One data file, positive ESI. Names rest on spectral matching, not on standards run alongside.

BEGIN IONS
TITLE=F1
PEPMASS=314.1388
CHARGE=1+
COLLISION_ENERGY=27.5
72.0816 72 C4H10N+
74.0609 65 C3H8NO+
110.0603 21 C6H8NO+
114.0917 153 C6H12NO+
142.0864 111 C7H12NO2+
145.0972 35
151.0757 72 C9H11O2+
152.0705 18 C8H10NO2+
213.1236 79
254.1139 45
270.0758 69 C15H12NO4+ (loss of C3H8)
298.1072 185 C17H16NO4+ (loss of CH4)
299.1153 402 C17H17NO4+•
314.1386 999 precursor
END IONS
Likely formula C18H19NO4 ([M+H]+, ion C18H20NO4+). Confidence 0.84.

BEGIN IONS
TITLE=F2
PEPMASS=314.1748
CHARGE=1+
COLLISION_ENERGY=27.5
58.0661 753 C3H8N+
107.0495 296 C7H7O+
121.0654 48 C8H9O+
137.0603 43 C8H9O2+
145.0649 34 C10H9O+
151.0755 29 C9H11O2+
175.0754 78 C11H11O2+
182.1541 107
209.0964 32 C15H13O+
234.1485 127
237.0903 45
269.1173 116 C17H17O3+ (loss of C2H7N)
271.1332 33 C17H19O3+ (loss of C2H5N)
314.1750 999 precursor
END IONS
C19H24NO3, seen as [M]+. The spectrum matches Lotusine, Oc1cc2c(cc1OC)C(Cc1ccc(O)cc1)[N+](C)(C)CC2 (MSI level 2). The spectrum does not separate it from Magnocurarine (COc1cc2c(cc1O)C(Cc1ccc(O)cc1)[N+](C)(C)CC2).

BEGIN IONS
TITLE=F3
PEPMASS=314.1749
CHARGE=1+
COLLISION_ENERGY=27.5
58.0661 241 C3H8N+
107.0496 436 C7H7O+
121.0653 53 C8H9O+
137.0598 56 C8H9O2+
143.0493 77 C10H7O+
145.0650 50 C10H9O+
151.0750 10 C9H11O2+
175.0757 49 C11H11O2+
192.1019 12
209.0961 21 C15H13O+
237.0917 52 C16H13O2+ (loss of C3H11NO)
269.1170 147 C17H17O3+ (loss of C2H7N)
271.1330 36 C17H19O3+ (loss of C2H5N)
314.1750 999 precursor
END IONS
[M]+, C19H24NO3, c1cc(CC2c3cc(OC)c(O)cc3CC[N+]2(C)C)ccc1O, Lotusine [level 2] Could also be Magnocurarine (COc1cc2c(cc1O)C(Cc1ccc(O)cc1)[N+](C)(C)CC2).

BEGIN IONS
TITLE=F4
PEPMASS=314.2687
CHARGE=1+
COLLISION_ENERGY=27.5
67.0551 548 C5H7+
69.0707 279 C5H9+
81.0706 999 C6H9+
83.0861 259 C6H11+
93.0704 358 C7H9+
95.0860 919 C7H11+
107.0859 368 C8H11+
109.1016 616 C8H13+
121.1012 478 C9H13+
123.1171 267 C9H15+
135.1168 335 C10H15+
261.2217 267 C18H29O+ (loss of 2 H2O + NH3)
279.2318 747 C18H31O2+ (loss of H2O + NH3)
296.2585 533 C18H34NO2+ (loss of H2O)
END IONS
The ion is C18H36NO3+. Confidence 1.00.

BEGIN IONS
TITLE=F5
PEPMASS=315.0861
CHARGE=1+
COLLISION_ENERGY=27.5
167.0343 37 C8H7O4+
184.0364 21
243.0630 8
244.0718 25
255.0647 46 C15H11O4+ (loss of C2H4O2)
259.0965 24 C15H15O4+ (loss of C2O2)
272.0677 14
283.0605 60 C16H11O5+ (loss of CH4O)
299.0551 19 C16H11O6+ (loss of CH4)
300.0629 371 C16H12O6+•
315.0862 999 precursor
END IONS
Level 2: Odoratin | C17H14O6 | [M+H]+ | COc1ccc(-c2coc3cc(O)c(OC)cc3c2=O)cc1O. Class: Isoflavonoids.

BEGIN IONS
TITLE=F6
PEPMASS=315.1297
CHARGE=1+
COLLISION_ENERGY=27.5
74.0608 280 C3H8NO+
84.0815 112 C5H10N+
94.0292 261 C5H4NO+
120.0657 341 C4H10NO3+
124.0398 133 C6H6NO2+
126.0552 405 C6H8NO2+
142.0500 96 C6H8NO3+
156.0658 133 C7H10NO3+
164.0453 459 C7H6N3O2+
168.0766 163 C7H10N3O2+
182.0561 451 C7H8N3O3+
196.0721 247 C8H10N3O3+
214.0823 273 C8H12N3O4+
315.1298 999 precursor
END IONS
Likely formula C12H18N4O6 ([M+H]+, ion C12H19N4O6+). Confidence 0.82.

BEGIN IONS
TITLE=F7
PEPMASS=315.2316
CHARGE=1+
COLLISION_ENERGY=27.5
81.0706 182 C6H9+
93.0706 169 C7H9+
95.0861 344 C7H11+
121.1014 666 C9H13+
145.1014 152 C11H13+
147.1168 300 C11H15+
171.1172 213 C13H15+
175.1116 213 C12H15O+
185.1325 382 C14H17+
189.1277 235 C13H17O+
279.2114 326 C21H27+ (loss of 2 H2O)
280.2356 198
297.2216 854 C21H29O+ (loss of H2O)
315.2321 999 precursor
END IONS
The ion is C21H31O2+. Class: Steroids and steroid derivatives. Confidence 1.00.
Structure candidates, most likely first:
- 5beta-dihydrodeoxycorticosterone, CC12CCC(=O)CC1CCC1C2CCC2(C)C(C(=O)CO)CCC12 as [M+H-H2O]+ 0.30
- 16-Dehydropregnenolone, CC(=O)C1=CCC2C3CC=C4CC(O)CCC4(C)C3CCC12C as [M+H]+ 0.19
- Tetrahydrodeoxycortisol, CC12CCC(O)CC1CCC1C2CCC2(C)C1CCC2(O)C(=O)CO as [M+H-2H2O]+ 0.07
- CC(=O)C1=CCC2C3CCC4CC(O)(O)CCC4(C)C3CCC12C as [M+H-H2O]+ 0.03
- not listed 0.41

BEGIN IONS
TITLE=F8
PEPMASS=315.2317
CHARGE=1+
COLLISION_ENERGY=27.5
95.0861 109 C7H11+
107.0857 135 C8H11+
121.1014 98 C9H13+
133.1011 146 C10H13+
147.1170 115 C11H15+
157.1009 140 C12H13+
159.1169 243 C12H15+
171.1169 154 C13H15+
225.1638 98 C17H21+ (loss of C4H10O2)
251.1800 215 C19H23+ (loss of C2H8O2)
269.2261 110 C20H29+ (loss of CH2O2)
279.2103 501 C21H27+ (loss of 2 H2O)
297.2216 522 C21H29O+ (loss of H2O)
315.2320 999 precursor
END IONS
The ion is C21H31O2+. Class: Steroids and steroid derivatives. Confidence 1.00.
Structure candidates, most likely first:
- 7-Dehydropregnenolone, CC(=O)C1CCC2C3=CC=C4CC(O)CCC4(C)C3CCC12C as [M+H]+ 0.23
- Alfaxalone, CC(=O)C1CCC2C3CCC4CC(O)CCC4(C)C3C(=O)CC12C as [M+H-H2O]+ 0.14
- 7alpha-hydroxypregnenolone, CC(=O)C1CCC2C3C(O)C=C4CC(O)CCC4(C)C3CCC12C as [M+H-H2O]+ 0.03
- not listed 0.60

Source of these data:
Species named by the depositors: Astragalus membranaceus
Mass spectrometer: Q Exactive
Project: Reference metabolome of Astragalus membranaceus, several tissues, redundant spectra removed
